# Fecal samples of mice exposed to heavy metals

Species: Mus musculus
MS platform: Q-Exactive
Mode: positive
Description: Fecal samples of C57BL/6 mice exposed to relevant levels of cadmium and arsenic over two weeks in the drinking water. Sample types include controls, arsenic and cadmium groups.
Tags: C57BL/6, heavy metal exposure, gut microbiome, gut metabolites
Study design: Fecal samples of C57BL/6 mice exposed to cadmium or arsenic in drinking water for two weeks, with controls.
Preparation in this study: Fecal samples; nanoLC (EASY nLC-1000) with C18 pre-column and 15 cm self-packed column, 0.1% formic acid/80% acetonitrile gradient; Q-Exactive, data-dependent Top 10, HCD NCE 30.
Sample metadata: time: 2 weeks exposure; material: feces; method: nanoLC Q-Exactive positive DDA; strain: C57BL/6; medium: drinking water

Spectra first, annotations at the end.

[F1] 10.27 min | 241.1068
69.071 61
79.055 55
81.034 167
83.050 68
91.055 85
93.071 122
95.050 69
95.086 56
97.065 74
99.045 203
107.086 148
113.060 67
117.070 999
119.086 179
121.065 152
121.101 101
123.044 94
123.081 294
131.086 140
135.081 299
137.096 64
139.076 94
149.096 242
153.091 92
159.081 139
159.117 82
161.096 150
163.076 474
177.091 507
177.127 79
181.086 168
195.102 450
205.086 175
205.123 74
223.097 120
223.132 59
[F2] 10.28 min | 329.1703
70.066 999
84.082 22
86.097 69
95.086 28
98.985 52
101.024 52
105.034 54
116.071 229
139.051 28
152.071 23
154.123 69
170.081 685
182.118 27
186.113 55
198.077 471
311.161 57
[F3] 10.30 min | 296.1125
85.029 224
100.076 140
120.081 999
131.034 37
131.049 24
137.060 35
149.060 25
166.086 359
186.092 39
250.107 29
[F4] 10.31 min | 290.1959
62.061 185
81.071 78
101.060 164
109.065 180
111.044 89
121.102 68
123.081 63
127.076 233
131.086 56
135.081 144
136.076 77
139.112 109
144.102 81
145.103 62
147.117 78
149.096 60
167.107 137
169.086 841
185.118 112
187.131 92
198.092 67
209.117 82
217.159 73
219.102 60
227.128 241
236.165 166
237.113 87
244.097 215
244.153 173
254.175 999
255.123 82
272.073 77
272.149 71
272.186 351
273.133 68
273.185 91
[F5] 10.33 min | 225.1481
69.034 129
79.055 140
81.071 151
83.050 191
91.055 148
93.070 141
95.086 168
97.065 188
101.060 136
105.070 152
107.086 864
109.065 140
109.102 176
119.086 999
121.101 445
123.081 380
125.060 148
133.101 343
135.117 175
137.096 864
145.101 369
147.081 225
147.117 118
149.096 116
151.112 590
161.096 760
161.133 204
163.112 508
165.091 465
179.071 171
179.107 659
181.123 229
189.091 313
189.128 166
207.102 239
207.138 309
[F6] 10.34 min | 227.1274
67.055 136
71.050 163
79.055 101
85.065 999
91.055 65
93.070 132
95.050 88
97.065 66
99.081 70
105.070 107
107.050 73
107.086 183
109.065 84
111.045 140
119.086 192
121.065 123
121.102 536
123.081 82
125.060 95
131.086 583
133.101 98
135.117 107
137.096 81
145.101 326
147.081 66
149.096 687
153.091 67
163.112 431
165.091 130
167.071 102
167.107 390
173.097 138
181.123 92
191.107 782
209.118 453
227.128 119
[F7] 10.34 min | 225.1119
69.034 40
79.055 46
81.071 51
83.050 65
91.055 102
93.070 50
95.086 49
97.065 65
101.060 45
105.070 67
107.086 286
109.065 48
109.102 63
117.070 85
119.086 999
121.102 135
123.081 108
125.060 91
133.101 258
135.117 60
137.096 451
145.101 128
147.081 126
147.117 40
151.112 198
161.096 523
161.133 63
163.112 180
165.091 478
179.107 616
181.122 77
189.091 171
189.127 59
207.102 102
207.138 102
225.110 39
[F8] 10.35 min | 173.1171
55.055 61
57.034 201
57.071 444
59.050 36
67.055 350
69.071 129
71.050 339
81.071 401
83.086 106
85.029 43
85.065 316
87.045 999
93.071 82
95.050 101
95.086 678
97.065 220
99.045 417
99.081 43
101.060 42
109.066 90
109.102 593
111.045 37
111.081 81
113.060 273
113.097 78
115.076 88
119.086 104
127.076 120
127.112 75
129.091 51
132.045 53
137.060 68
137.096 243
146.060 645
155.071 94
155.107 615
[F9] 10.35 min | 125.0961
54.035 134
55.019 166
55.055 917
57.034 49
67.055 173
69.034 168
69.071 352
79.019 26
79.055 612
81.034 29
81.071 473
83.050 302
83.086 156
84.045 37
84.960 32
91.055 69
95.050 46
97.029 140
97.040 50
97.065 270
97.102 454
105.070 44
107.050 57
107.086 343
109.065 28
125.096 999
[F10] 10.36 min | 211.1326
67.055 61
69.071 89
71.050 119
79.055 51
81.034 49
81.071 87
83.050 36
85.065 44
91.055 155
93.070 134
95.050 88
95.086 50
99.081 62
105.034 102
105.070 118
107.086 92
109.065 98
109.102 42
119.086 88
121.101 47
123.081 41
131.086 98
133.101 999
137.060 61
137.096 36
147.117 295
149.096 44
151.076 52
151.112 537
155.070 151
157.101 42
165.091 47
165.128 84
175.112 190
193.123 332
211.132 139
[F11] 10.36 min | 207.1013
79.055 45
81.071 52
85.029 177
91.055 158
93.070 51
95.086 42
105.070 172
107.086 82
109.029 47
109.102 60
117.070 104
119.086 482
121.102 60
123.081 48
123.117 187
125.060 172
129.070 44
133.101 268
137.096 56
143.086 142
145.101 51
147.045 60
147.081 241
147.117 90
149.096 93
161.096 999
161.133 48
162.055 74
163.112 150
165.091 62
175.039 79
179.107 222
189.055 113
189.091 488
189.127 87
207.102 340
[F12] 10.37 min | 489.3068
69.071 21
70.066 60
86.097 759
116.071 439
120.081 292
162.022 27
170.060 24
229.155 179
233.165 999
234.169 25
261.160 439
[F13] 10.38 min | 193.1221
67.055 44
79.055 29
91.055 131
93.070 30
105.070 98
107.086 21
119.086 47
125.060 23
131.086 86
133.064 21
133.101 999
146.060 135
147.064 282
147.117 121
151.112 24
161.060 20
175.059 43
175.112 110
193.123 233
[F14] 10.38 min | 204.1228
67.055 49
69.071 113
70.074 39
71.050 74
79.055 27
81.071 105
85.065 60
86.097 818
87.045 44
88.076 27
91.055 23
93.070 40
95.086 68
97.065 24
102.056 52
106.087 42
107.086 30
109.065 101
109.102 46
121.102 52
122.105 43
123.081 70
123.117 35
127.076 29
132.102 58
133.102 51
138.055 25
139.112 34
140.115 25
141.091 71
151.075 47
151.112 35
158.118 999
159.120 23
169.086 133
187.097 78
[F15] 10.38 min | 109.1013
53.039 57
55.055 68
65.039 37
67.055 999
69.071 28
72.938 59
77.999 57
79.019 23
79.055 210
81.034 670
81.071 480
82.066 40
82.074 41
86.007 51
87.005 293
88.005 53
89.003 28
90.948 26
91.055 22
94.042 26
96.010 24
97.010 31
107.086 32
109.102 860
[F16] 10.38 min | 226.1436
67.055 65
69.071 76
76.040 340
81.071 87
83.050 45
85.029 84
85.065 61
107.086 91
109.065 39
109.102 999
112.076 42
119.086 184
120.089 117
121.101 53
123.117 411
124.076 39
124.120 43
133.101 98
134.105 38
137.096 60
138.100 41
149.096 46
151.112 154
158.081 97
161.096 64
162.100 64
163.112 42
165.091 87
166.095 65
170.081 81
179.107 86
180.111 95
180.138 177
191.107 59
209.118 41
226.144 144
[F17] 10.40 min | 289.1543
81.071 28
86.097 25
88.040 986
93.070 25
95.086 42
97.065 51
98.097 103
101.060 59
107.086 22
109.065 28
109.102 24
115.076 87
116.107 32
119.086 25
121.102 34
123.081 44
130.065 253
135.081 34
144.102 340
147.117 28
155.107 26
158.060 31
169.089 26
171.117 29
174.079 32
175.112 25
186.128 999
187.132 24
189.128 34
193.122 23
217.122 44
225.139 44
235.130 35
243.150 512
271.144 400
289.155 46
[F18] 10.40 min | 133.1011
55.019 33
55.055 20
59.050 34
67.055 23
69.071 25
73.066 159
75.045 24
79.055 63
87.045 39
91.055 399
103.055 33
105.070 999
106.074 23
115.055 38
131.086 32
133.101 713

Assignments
F1 (241.1068): C12H17O5+; most likely C12H16O5 as [M+H]+. No structure assigned.
Structure candidates for C12H16O5 [M+H]+, most likely first: 2-carboxyethyl-5-furanpentanoic acid, O=C(O)CCCCc1ccc(CCC(=O)O)o1, p=0.18 | 3-methyl-5-carboxypropyl-2-furanpropanoic acid, Cc1cc(CCCC(=O)O)oc1CCC(=O)O, p=0.04 | other, p=0.78
Annotated peaks: 69.071 C5H9+ (loss of C7H8O5) | 79.055 C6H7+ (loss of C6H10O5) | 81.034 C5H5O+ (loss of C7H12O4) | 83.050 C5H7O+ (loss of C7H10O4) | 91.055 C7H7+ (loss of C5H10O5) | 93.071 C7H9+ (loss of C5H8O5) | 95.050 C6H7O+ (loss of C6H10O4) | 95.086 C7H11+ (loss of C5H6O5) | 97.065 C6H9O+ (loss of C6H8O4) | 99.045 C5H7O2+ (loss of C7H10O3) | 107.086 C8H11+ (loss of C4H6O5) | 113.060 C6H9O2+ (loss of C6H8O3) | 117.070 C9H9+ (loss of C3H8O5) | 119.086 C9H11+ (loss of C3H6O5) | 121.065 C8H9O+ (loss of C4H8O4) | 121.101 C9H13+ (loss of C3H4O5) | 123.044 C7H7O2+ (loss of C5H10O3) | 123.081 C8H11O+ (loss of C4H6O4) | 131.086 C10H11+ (loss of C2H6O5) | 135.081 C9H11O+ (loss of C3H6O4) | 137.096 C9H13O+ (loss of C3H4O4) | 139.076 C8H11O2+ (loss of C4H6O3) | 149.096 C10H13O+ (loss of C2H4O4) | 153.091 C9H13O2+ (loss of C3H4O3) | 159.081 C11H11O+ (loss of CH6O4) | 161.096 C11H13O+ (loss of CH4O4) | 163.076 C10H11O2+ (loss of C2H6O3) | 177.091 C11H13O2+ (loss of CH2O2 + H2O) | 181.086 C10H13O3+ (loss of C2H4O2) | 195.102 C11H15O3+ (loss of CH2O2) | 205.086 C12H13O3+ (loss of 2 H2O) | 223.097 C12H15O4+ (loss of H2O)
F2 (329.1703): C15H25N2O6+; most likely C15H24N2O6 as [M+H]+. No structure assigned.
Annotated peaks: 70.066 C4H8N+ | 86.097 C5H12N+ | 101.024 C4H5O3+ | 105.034 C7H5O+ | 116.071 C5H10NO2+ | 154.123 C9H16NO+ (loss of C6H9NO5) | 170.081 C8H12NO3+ (loss of C7H13NO3) | 186.113 C9H16NO3+ (loss of C6H9NO3) | 198.077 C9H12NO4+ (loss of C6H13NO2) | 311.161 C15H23N2O5+ (loss of H2O)
F3 (296.1125): C14H18NO6+; most likely C14H17NO6 as [M+H]+. No structure assigned. Likely class: Carboxylic acids and derivatives.
Structure candidates for C14H17NO6 [M+H]+, most likely first: O=C(CCC(O)C(=O)O)NC(Cc1ccccc1)C(=O)O (in silico), p=0.20 | 2-[[(1R)-1-carboxy-2-phenylethyl]amino]pentanedioic acid, O=C(O)CCC(NC(Cc1ccccc1)C(=O)O)C(=O)O, p=0.03 | other, p=0.77
Annotated peaks: 85.029 C4H5O2+ | 100.076 C5H10NO+ (loss of C9H8O5) | 120.081 C8H10N+ (loss of C6H8O6) | 166.086 C9H12NO2+ (loss of C5H6O4)
F4 (290.1959): Best formula C14H27NO5 as [M+H]+; not identified further.
Annotated peaks: 62.061 C2H8NO+ | 81.071 C6H9+ | 101.060 C5H9O2+ (loss of C9H19NO3) | 109.065 C7H9O+ (loss of C7H19NO4) | 111.044 C6H7O2+ (loss of C8H21NO3) | 121.102 C9H13+ (loss of C5H15NO5) | 123.081 C8H11O+ (loss of C6H17NO4) | 127.076 C7H11O2+ (loss of C7H17NO3) | 131.086 C10H11+ (loss of C4H17NO5) | 135.081 C9H11O+ (loss of C5H17NO4) | 136.076 C8H10NO+ (loss of C6H18O4) | 139.112 C9H15O+ (loss of C5H13NO4) | 144.102 C7H14NO2+ (loss of C7H14O3) | 147.117 C11H15+ (loss of C3H13NO5) | 149.096 C10H13O+ (loss of C4H15NO4) | 185.118 C10H17O3+ (loss of C4H11NO2) | 209.117 C12H17O3+ (loss of C2H11NO2) | 227.128 C12H19O4+ (loss of C2H9NO) | 236.165 C14H22NO2+ (loss of 3 H2O) | 254.175 C14H24NO3+ (loss of 2 H2O) | 272.186 C14H26NO4+ (loss of H2O)
F5 (225.1481): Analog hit: Walleminone | C=C1CC(O)C(O)C(C)C(=O)CC2C1CC2(C)C | [M+H]+ | delta -28.0313 | -C2H4. Formula C13H20O3, [M+H]+. The formula is firmer than the structure.
Annotated peaks: 69.034 C4H5O+ (loss of C9H16O2) | 79.055 C6H7+ (loss of C7H14O3) | 81.071 C6H9+ (loss of C7H12O3) | 83.050 C5H7O+ (loss of C8H14O2) | 91.055 C7H7+ (loss of C6H14O3) | 93.070 C7H9+ (loss of C6H12O3) | 95.086 C7H11+ (loss of C6H10O3) | 97.065 C6H9O+ (loss of C7H12O2) | 105.070 C8H9+ (loss of C5H12O3) | 107.086 C8H11+ (loss of C5H10O3) | 109.065 C7H9O+ (loss of C6H12O2) | 109.102 C8H13+ (loss of C5H8O3) | 119.086 C9H11+ (loss of C4H10O3) | 121.101 C9H13+ (loss of C4H8O3) | 123.081 C8H11O+ (loss of C5H10O2) | 125.060 C7H9O2+ (loss of C6H12O) | 133.101 C10H13+ (loss of C3H8O3) | 135.117 C10H15+ (loss of C3H6O3) | 137.096 C9H13O+ (loss of C4H8O2) | 145.101 C11H13+ (loss of C2H8O3) | 147.117 C11H15+ (loss of C2H6O3) | 149.096 C10H13O+ (loss of C3H8O2) | 151.112 C10H15O+ (loss of C3H6O2) | 161.096 C11H13O+ (loss of C2H8O2) | 161.133 C12H17+ (loss of CH2O2 + H2O) | 163.112 C11H15O+ (loss of C2H6O2) | 165.091 C10H13O2+ (loss of C3H8O) | 179.107 C11H15O2+ (loss of C2H6O) | 181.123 C11H17O2+ (loss of C2H4O) | 189.128 C13H17O+ (loss of 2 H2O) | 207.138 C13H19O2+ (loss of H2O)
F6 (227.1274): Composition C12H19O4+; not identified further.
Annotated peaks: 67.055 C5H7+ (loss of C7H12O4) | 71.050 C4H7O+ (loss of C8H12O3) | 79.055 C6H7+ (loss of C6H12O4) | 85.065 C5H9O+ (loss of C7H10O3) | 91.055 C7H7+ (loss of C5H12O4) | 93.070 C7H9+ (loss of C5H10O4) | 95.050 C6H7O+ (loss of C6H12O3) | 97.065 C6H9O+ (loss of C6H10O3) | 99.081 C6H11O+ (loss of C6H8O3) | 105.070 C8H9+ (loss of C4H10O4) | 107.050 C7H7O+ (loss of C5H12O3) | 107.086 C8H11+ (loss of C4H8O4) | 109.065 C7H9O+ (loss of C5H10O3) | 111.045 C6H7O2+ (loss of C6H12O2) | 119.086 C9H11+ (loss of C3H8O4) | 121.065 C8H9O+ (loss of C4H10O3) | 121.102 C9H13+ (loss of C3H6O4) | 123.081 C8H11O+ (loss of C4H8O3) | 125.060 C7H9O2+ (loss of C5H10O2) | 131.086 C10H11+ (loss of C2H8O4) | 133.101 C10H13+ (loss of C2H6O4) | 135.117 C10H15+ (loss of C2H4O4) | 137.096 C9H13O+ (loss of C3H6O3) | 145.101 C11H13+ (loss of CH6O4) | 147.081 C10H11O+ (loss of C2H8O3) | 149.096 C10H13O+ (loss of C2H6O3) | 153.091 C9H13O2+ (loss of C3H6O2) | 163.112 C11H15O+ (loss of CH2O2 + H2O) | 165.091 C10H13O2+ (loss of C2H6O2) | 167.071 C9H11O3+ (loss of C3H8O) | 167.107 C10H15O2+ (loss of C2H4O2) | 173.097 C12H13O+ (loss of 3 H2O) | 181.123 C11H17O2+ (loss of CH2O2) | 191.107 C12H15O2+ (loss of 2 H2O) | 209.118 C12H17O3+ (loss of H2O) | 227.128 precursor
F7 (225.1119): Composition C12H17O4+; not identified further.
Annotated peaks: 69.034 C4H5O+ (loss of C8H12O3) | 79.055 C6H7+ (loss of C6H10O4) | 81.071 C6H9+ (loss of C6H8O4) | 83.050 C5H7O+ (loss of C7H10O3) | 91.055 C7H7+ (loss of C5H10O4) | 93.070 C7H9+ (loss of C5H8O4) | 95.086 C7H11+ (loss of C5H6O4) | 97.065 C6H9O+ (loss of C6H8O3) | 101.060 C5H9O2+ (loss of C7H8O2) | 105.070 C8H9+ (loss of C4H8O4) | 107.086 C8H11+ (loss of C4H6O4) | 109.065 C7H9O+ (loss of C5H8O3) | 109.102 C8H13+ (loss of C4H4O4) | 117.070 C9H9+ (loss of C3H8O4) | 119.086 C9H11+ (loss of C3H6O4) | 121.102 C9H13+ (loss of C3H4O4) | 123.081 C8H11O+ (loss of C4H6O3) | 125.060 C7H9O2+ (loss of C5H8O2) | 133.101 C10H13+ (loss of C2H4O4) | 135.117 C10H15+ (loss of C2H2O4) | 137.096 C9H13O+ (loss of C3H4O3) | 145.101 C11H13+ (loss of CH4O4) | 147.081 C10H11O+ (loss of C2H6O3) | 147.117 C11H15+ (loss of CH2O4) | 151.112 C10H15O+ (loss of C2H2O3) | 161.096 C11H13O+ (loss of CH2O2 + H2O) | 163.112 C11H15O+ (loss of CH2O3) | 165.091 C10H13O2+ (loss of C2H4O2) | 179.107 C11H15O2+ (loss of CH2O2) | 181.122 C11H17O2+ (loss of CO2) | 189.091 C12H13O2+ (loss of 2 H2O) | 207.102 C12H15O3+ (loss of H2O)
F8 (173.1171): Composition C9H17O3+; not identified further.
Annotated peaks: 55.055 C4H7+ (loss of C5H10O3) | 57.034 C3H5O+ (loss of C6H12O2) | 57.071 C4H9+ (loss of C5H8O3) | 67.055 C5H7+ (loss of C4H10O3) | 69.071 C5H9+ (loss of C4H8O3) | 71.050 C4H7O+ (loss of C5H10O2) | 81.071 C6H9+ (loss of C3H8O3) | 83.086 C6H11+ (loss of C3H6O3) | 85.029 C4H5O2+ (loss of C5H12O) | 85.065 C5H9O+ (loss of C4H8O2) | 87.045 C4H7O2+ (loss of C5H10O) | 93.071 C7H9+ (loss of C2H8O3) | 95.050 C6H7O+ (loss of C3H10O2) | 95.086 C7H11+ (loss of C2H6O3) | 97.065 C6H9O+ (loss of C3H8O2) | 99.045 C5H7O2+ (loss of C4H10O) | 99.081 C6H11O+ (loss of C3H6O2) | 101.060 C5H9O2+ (loss of C4H8O) | 109.066 C7H9O+ (loss of C2H8O2) | 109.102 C8H13+ (loss of CH2O2 + H2O) | 111.081 C7H11O+ (loss of C2H6O2) | 113.060 C6H9O2+ (loss of C3H8O) | 113.097 C7H13O+ (loss of C2H4O2) | 115.076 C6H11O2+ (loss of C3H6O) | 119.086 C9H11+ (loss of 3 H2O) | 127.076 C7H11O2+ (loss of C2H6O) | 127.112 C8H15O+ (loss of CH2O2) | 129.091 C7H13O2+ (loss of C2H4O) | 137.096 C9H13O+ (loss of 2 H2O) | 155.107 C9H15O2+ (loss of H2O)
F9 (125.0961): Composition C8H13O+; not identified further.
Annotated peaks: 55.019 C3H3O+ (loss of C5H10) | 55.055 C4H7+ (loss of C4H6O) | 57.034 C3H5O+ (loss of C5H8) | 67.055 C5H7+ (loss of C3H6O) | 69.034 C4H5O+ (loss of C4H8) | 69.071 C5H9+ (loss of C3H4O) | 79.055 C6H7+ (loss of C2H6O) | 81.071 C6H9+ (loss of C2H4O) | 83.050 C5H7O+ (loss of C3H6) | 83.086 C6H11+ (loss of C2H2O) | 91.055 C7H7+ (loss of CH6O) | 95.050 C6H7O+ (loss of C2H6) | 97.065 C6H9O+ (loss of C2H4) | 97.102 C7H13+ (loss of CO) | 107.086 C8H11+ (loss of H2O) | 125.096 precursor
F10 (211.1326): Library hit: Jasmonic acid; C12H18O3; [M+H]+; CCC=CCC1C(=O)CCC1CC(=O)O.
Annotated peaks: 67.055 C5H7+ (loss of C7H12O3) | 69.071 C5H9+ (*CC=CCC) | 71.050 C4H7O+ (loss of C8H12O2) | 79.055 C6H7+ (loss of C6H12O3) | 81.071 C6H9+ (loss of C6H10O3) | 83.050 C5H7O+ (loss of C7H12O2) | 85.065 C5H9O+ (loss of C7H10O2) | 91.055 C7H7+ (loss of C5H12O3) | 93.070 C7H9+ (loss of C5H10O3) | 95.050 C6H7O+ (loss of C6H12O2) | 95.086 C7H11+ (loss of C5H8O3) | 105.070 C8H9+ (loss of C4H10O3) | 107.086 C8H11+ (loss of C4H8O3) | 109.065 C7H9O+ (loss of C5H10O2) | 109.102 C8H13+ (loss of C4H6O3) | 119.086 C9H11+ (loss of C3H8O3) | 121.101 C9H13+ (loss of C3H6O3) | 123.081 C8H11O+ (loss of C4H8O2) | 131.086 C10H11+ (loss of C2H8O3) | 133.101 C10H13+ (loss of C2H6O3) | 137.060 C8H9O2+ (loss of C4H10O) | 147.117 C11H15+ (loss of CH2O2 + H2O) | 149.096 C10H13O+ (loss of C2H6O2) | 151.076 C9H11O2+ (loss of C3H8O) | 151.112 C10H15O+ (*C1CCC(=O)C1CC=CCC) | 155.070 C8H11O3+ (*CC1C(=O)CCC1CC(=O)O) | 157.101 C12H13+ (loss of 3 H2O) | 165.128 C11H17O+ (loss of CH2O2) | 175.112 C12H15O+ (loss of 2 H2O) | 193.123 C12H17O2+ (loss of H2O) | 211.132 precursor
F11 (207.1013): Composition C12H15O3+; not identified further.
Annotated peaks: 79.055 C6H7+ (loss of C6H8O3) | 81.071 C6H9+ (loss of C6H6O3) | 85.029 C4H5O2+ (loss of C8H10O) | 91.055 C7H7+ (loss of C5H8O3) | 93.070 C7H9+ (loss of C5H6O3) | 95.086 C7H11+ (loss of C5H4O3) | 105.070 C8H9+ (loss of C4H6O3) | 107.086 C8H11+ (loss of C4H4O3) | 109.029 C6H5O2+ (loss of C6H10O) | 109.102 C8H13+ (loss of C4H2O3) | 117.070 C9H9+ (loss of C3H6O3) | 119.086 C9H11+ (loss of C3H4O3) | 121.102 C9H13+ (loss of C3H2O3) | 123.081 C8H11O+ (loss of C4H4O2) | 123.117 C9H15+ (loss of C3O3) | 125.060 C7H9O2+ (loss of C5H6O) | 129.070 C10H9+ (loss of C2H6O3) | 133.101 C10H13+ (loss of C2H2O3) | 137.096 C9H13O+ (loss of C3H2O2) | 143.086 C11H11+ (loss of CH2O2 + H2O) | 145.101 C11H13+ (loss of CH2O3) | 147.045 C9H7O2+ (loss of C3H8O) | 147.081 C10H11O+ (loss of C2H4O2) | 149.096 C10H13O+ (loss of C2H2O2) | 161.096 C11H13O+ (loss of CH2O2) | 163.112 C11H15O+ (loss of CO2) | 165.091 C10H13O2+ (loss of C2H2O) | 179.107 C11H15O2+ (loss of CO) | 189.091 C12H13O2+ (loss of H2O) | 207.102 precursor
F12 (489.3068): Composition C26H41N4O5+; not identified further.
Annotated peaks: 70.066 C4H8N+ | 86.097 C5H12N+ | 116.071 C5H10NO2+ | 120.081 C8H10N+ | 229.155 C11H21N2O3+ | 233.165 C14H21N2O+ | 261.160 C15H21N2O2+
F13 (193.1221): Composition C12H17O2+; not identified further. Possibly an in-source product of F10.
Annotated peaks: 67.055 C5H7+ (loss of C7H10O2) | 91.055 C7H7+ (loss of C5H10O2) | 105.070 C8H9+ (loss of C4H8O2) | 119.086 C9H11+ (loss of C3H6O2) | 131.086 C10H11+ (loss of C2H6O2) | 133.101 C10H13+ (loss of C2H4O2) | 147.117 C11H15+ (loss of CH2O2) | 175.112 C12H15O+ (loss of H2O) | 193.123 precursor
F14 (204.1228): Composition C9H18NO4+; not identified further. Likely class: Carboxylic acids and derivatives.
Annotated peaks: 67.055 C5H7+ (loss of C4H11NO4) | 69.071 C5H9+ (loss of C4H9NO4) | 71.050 C4H7O+ (loss of C5H11NO3) | 81.071 C6H9+ (loss of C3H9NO4) | 85.065 C5H9O+ (loss of C4H9NO3) | 86.097 C5H12N+ (loss of C4H6O4) | 87.045 C4H7O2+ (loss of C5H11NO2) | 93.070 C7H9+ (loss of C2H9NO4) | 95.086 C7H11+ (loss of C2H7NO4) | 102.056 C4H8NO2+ (loss of C5H10O2) | 106.087 C4H12NO2+ (loss of C5H6O2) | 109.065 C7H9O+ (loss of C2H9NO3) | 109.102 C8H13+ (loss of CH5NO4) | 123.081 C8H11O+ (loss of CH7NO3) | 132.102 C6H14NO2+ (loss of C3H4O2) | 141.091 C8H13O2+ (loss of CH5NO2) | 151.075 C9H11O2+ (loss of 2 H2O + NH3) | 158.118 C8H16NO2+ (loss of CH2O2) | 169.086 C9H13O3+ (loss of H2O + NH3) | 187.097 C9H15O4+ (loss of NH3)
F15 (109.1013): Composition C8H13+; not identified further.
Annotated peaks: 53.039 C4H5+ (loss of C4H8) | 55.055 C4H7+ (loss of C4H6) | 67.055 C5H7+ (loss of C3H6) | 79.055 C6H7+ (loss of C2H6) | 81.071 C6H9+ (loss of C2H4) | 109.102 precursor
F16 (226.1436): Composition C12H20NO3+; not identified further.
Annotated peaks: 67.055 C5H7+ (loss of C7H13NO3) | 69.071 C5H9+ (loss of C7H11NO3) | 76.040 C2H6NO2+ (loss of C10H14O) | 81.071 C6H9+ (loss of C6H11NO3) | 83.050 C5H7O+ (loss of C7H13NO2) | 85.029 C4H5O2+ (loss of C8H15NO) | 85.065 C5H9O+ (loss of C7H11NO2) | 107.086 C8H11+ (loss of C4H9NO3) | 109.102 C8H13+ (loss of C4H7NO3) | 112.076 C6H10NO+ (loss of C6H10O2) | 119.086 C9H11+ (loss of C3H9NO3) | 121.101 C9H13+ (loss of C3H7NO3) | 123.117 C9H15+ (loss of C3H5NO3) | 133.101 C10H13+ (loss of C2H7NO3) | 137.096 C9H13O+ (loss of C3H7NO2) | 149.096 C10H13O+ (loss of C2H7NO2) | 151.112 C10H15O+ (loss of C2H5NO2) | 158.081 C7H12NO3+ (loss of C5H8) | 161.096 C11H13O+ (loss of CH7NO2) | 163.112 C11H15O+ (loss of CH5NO2) | 165.091 C10H13O2+ (loss of C2H7NO) | 170.081 C8H12NO3+ (loss of C4H8) | 179.107 C11H15O2+ (loss of CH5NO) | 180.138 C11H18NO+ (loss of CH2O2) | 191.107 C12H15O2+ (loss of H2O + NH3) | 209.118 C12H17O3+ (loss of NH3) | 226.144 precursor
F17 (289.1543): C16H21N2O3+; most likely C16H20N2O3 as [M+H]+. No structure assigned.
Structure candidates for C16H20N2O3 [M+H]+, most likely first: CC(C)CC(NCC(=O)c1c[nH]c2ccccc12)C(=O)O (in silico), p=0.17 | other, p=0.83
Annotated peaks: 88.040 C3H6NO2+ | 95.086 C7H11+ (loss of C9H10N2O3) | 97.065 C6H9O+ (loss of C10H12N2O2) | 98.097 C6H12N+ (loss of C10H9NO3) | 101.060 C5H9O2+ (loss of C11H12N2O) | 115.076 C6H11O2+ (loss of C10H10N2O) | 123.081 C8H11O+ (loss of C8H10N2O2) | 130.065 C9H8N+ (loss of C7H13NO3) | 144.102 C7H14NO2+ (loss of C9H7NO) | 186.128 C13H16N+ (loss of C3H5NO3) | 217.122 C14H17O2+ (loss of C2H4N2O) | 225.139 C15H17N2+ (loss of CH2O2 + H2O) | 243.150 C15H19N2O+ (loss of CH2O2) | 271.144 C16H19N2O2+ (loss of H2O) | 289.155 precursor
F18 (133.1011): Composition C10H13+; not identified further.
Annotated peaks: 79.055 C6H7+ (loss of C4H6) | 91.055 C7H7+ (loss of C3H6) | 105.070 C8H9+ (loss of C2H4) | 133.101 precursor
